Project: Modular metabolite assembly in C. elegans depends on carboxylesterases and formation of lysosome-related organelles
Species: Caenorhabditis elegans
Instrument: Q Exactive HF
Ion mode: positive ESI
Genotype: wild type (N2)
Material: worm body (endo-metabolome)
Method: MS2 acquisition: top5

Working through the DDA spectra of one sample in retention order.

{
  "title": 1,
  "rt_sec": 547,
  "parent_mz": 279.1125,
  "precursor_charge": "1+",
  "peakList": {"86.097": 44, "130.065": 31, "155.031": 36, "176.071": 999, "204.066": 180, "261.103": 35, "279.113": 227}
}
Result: Ion C17H15N2O2+, likely [M+H]+ of C17H14N2O2; structure open.
Peak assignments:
  176.071 C10H10NO2+
  279.113 precursor

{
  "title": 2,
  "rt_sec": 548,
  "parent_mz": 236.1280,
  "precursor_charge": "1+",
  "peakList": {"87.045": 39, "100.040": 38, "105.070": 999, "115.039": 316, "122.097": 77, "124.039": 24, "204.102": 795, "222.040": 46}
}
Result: Ion C13H18NO3+, likely [M+H]+ of C13H17NO3; structure open.
Peak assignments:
  105.070 C8H9+
  115.039 C5H7O3+
  122.097 C8H12N+
  204.102 C12H14NO2+
Structure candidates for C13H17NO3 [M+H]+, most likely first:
  0.14 methyl 4-oxo-4-(2-phenylethylamino)butanoate, COC(=O)CCC(=O)NCCc1ccccc1 (in silico)
  0.05 5-oxo-5-(2-phenylethylamino)pentanoic acid, O=C(O)CCCC(=O)NCCc1ccccc1
  0.81 something else

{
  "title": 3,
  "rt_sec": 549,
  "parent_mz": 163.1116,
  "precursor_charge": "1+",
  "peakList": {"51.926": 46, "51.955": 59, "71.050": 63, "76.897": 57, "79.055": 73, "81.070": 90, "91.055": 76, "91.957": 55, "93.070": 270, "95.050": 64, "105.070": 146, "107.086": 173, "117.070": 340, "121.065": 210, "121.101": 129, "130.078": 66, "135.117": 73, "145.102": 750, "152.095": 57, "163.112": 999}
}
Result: Composition C11H15O+; not identified further.
Peak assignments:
  71.050 C4H7O+
  79.055 C6H7+
  81.070 C6H9+
  91.055 C7H7+
  93.070 C7H9+
  95.050 C6H7O+
  105.070 C8H9+
  107.086 C8H11+
  117.070 C9H9+
  121.065 C8H9O+
  121.101 C9H13+
  135.117 C10H15+
  145.102 C11H13+
  163.112 precursor

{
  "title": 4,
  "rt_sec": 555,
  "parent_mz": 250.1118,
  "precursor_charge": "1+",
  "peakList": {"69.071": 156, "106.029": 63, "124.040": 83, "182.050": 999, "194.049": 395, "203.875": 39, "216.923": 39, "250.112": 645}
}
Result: Ion C11H16N5S+, likely [M+H]+ of C11H15N5S; structure open.
Peak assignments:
  69.071 C5H9+
  182.050 C6H8N5S+
  194.049 C7H8N5S+
  250.112 precursor
Structure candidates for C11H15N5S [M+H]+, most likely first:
  0.36 N-(3-methylbut-2-enyl)-2-methylsulfanyl-7H-purin-6-amine, CSc1nc(NCC=C(C)C)c2[nH]cnc2n1
  0.64 something else

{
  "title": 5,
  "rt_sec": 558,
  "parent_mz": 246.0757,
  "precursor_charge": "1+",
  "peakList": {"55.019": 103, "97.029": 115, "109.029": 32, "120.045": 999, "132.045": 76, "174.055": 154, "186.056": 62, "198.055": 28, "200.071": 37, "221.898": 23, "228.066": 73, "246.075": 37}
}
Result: Composition C13H12NO4+; not identified further.
Peak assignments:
  55.019 C3H3O+
  97.029 C5H5O2+
  120.045 C7H6NO+
  132.045 C8H6NO+
  174.055 C10H8NO2+
  186.056 C11H8NO2+
  228.066 C13H10NO3+
  246.075 precursor

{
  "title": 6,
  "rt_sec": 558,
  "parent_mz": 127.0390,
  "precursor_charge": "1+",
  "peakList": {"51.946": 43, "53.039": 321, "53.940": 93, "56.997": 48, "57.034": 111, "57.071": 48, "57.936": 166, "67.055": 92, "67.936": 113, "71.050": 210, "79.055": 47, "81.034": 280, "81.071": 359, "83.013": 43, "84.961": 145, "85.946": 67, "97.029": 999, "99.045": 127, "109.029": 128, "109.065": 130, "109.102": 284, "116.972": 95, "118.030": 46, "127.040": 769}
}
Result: Composition C6H7O3+; not identified further.
Peak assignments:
  53.039 C4H5+
  56.997 C2HO2+
  57.034 C3H5O+
  71.050 C4H7O+
  81.034 C5H5O+
  83.013 C4H3O2+
  97.029 C5H5O2+
  99.045 C5H7O2+
  109.029 C6H5O2+
  127.040 precursor

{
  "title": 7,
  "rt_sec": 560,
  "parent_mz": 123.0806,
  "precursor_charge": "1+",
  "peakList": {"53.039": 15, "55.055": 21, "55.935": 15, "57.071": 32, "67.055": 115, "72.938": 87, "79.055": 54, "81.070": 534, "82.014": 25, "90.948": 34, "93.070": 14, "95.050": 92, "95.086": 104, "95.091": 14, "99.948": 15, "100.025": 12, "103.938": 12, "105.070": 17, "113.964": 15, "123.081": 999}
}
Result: Ion C8H11O+, likely [M+H]+ of C8H10O; structure open.
Peak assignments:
  57.071 C4H9+
  67.055 C5H7+
  79.055 C6H7+
  81.070 C6H9+
  95.050 C6H7O+
  95.086 C7H11+
  123.081 precursor
Structure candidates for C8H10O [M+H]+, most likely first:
  0.08 4-Ethylphenol, CCc1ccc(O)cc1
  0.07 1-Phenylethanol, CC(O)c1ccccc1
  0.04 2-Ethylphenol, CCc1ccccc1O
  0.03 2-Methylbenzyl alcohol, Cc1ccccc1CO
  0.78 something else

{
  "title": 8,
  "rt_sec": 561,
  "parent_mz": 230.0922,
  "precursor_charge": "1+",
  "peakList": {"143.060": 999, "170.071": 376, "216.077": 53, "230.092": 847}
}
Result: Ion C12H12N3O2+, likely [M+H]+ of C12H11N3O2; structure open. Likely class: Diazines.
Peak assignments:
  143.060 C9H7N2+
  170.071 C10H8N3+
  216.077 C11H10N3O2+
  230.092 precursor
Structure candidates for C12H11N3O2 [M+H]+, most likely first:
  0.13 methyl 6-anilinopyrimidine-4-carboxylate, COC(=O)c1cc(Nc2ccccc2)ncn1
  0.07 methyl 3-amino-6-phenylpyrazine-2-carboxylate, COC(=O)c1nc(-c2ccccc2)cnc1N
  0.80 something else

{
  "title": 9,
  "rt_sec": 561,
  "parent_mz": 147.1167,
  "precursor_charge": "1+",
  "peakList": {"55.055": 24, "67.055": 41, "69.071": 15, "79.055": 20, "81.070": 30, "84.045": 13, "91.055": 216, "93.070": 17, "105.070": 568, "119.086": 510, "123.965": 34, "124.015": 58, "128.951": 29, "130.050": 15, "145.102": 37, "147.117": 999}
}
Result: Composition C11H15+; not identified further.
Peak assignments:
  55.055 C4H7+
  67.055 C5H7+
  81.070 C6H9+
  91.055 C7H7+
  105.070 C8H9+
  119.086 C9H11+
  147.117 precursor

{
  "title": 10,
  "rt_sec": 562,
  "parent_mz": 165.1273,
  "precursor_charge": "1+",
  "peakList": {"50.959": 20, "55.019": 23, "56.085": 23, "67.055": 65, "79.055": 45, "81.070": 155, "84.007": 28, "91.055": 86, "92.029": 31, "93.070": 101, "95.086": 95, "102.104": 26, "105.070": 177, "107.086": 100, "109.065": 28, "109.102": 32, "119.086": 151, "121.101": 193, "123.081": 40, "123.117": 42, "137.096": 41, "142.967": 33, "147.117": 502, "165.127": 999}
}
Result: Composition C11H17O+; not identified further.
Peak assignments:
  55.019 C3H3O+
  67.055 C5H7+
  79.055 C6H7+
  81.070 C6H9+
  91.055 C7H7+
  93.070 C7H9+
  95.086 C7H11+
  105.070 C8H9+
  107.086 C8H11+
  109.065 C7H9O+
  109.102 C8H13+
  119.086 C9H11+
  121.101 C9H13+
  123.081 C8H11O+
  123.117 C9H15+
  137.096 C9H13O+
  147.117 C11H15+
  165.127 precursor

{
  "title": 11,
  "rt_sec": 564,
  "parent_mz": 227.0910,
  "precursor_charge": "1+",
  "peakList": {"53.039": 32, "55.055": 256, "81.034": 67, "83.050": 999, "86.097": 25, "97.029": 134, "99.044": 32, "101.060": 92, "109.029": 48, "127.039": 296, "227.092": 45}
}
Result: Composition C11H15O5+; not identified further.
Peak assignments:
  55.055 C4H7+
  81.034 C5H5O+
  83.050 C5H7O+
  97.029 C5H5O2+
  101.060 C5H9O2+
  109.029 C6H5O2+
  127.039 C6H7O3+
  227.092 precursor

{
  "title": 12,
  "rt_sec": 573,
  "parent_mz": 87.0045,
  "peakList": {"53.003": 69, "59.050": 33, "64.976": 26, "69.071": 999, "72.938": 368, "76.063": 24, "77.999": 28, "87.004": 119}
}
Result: No confident match or formula.
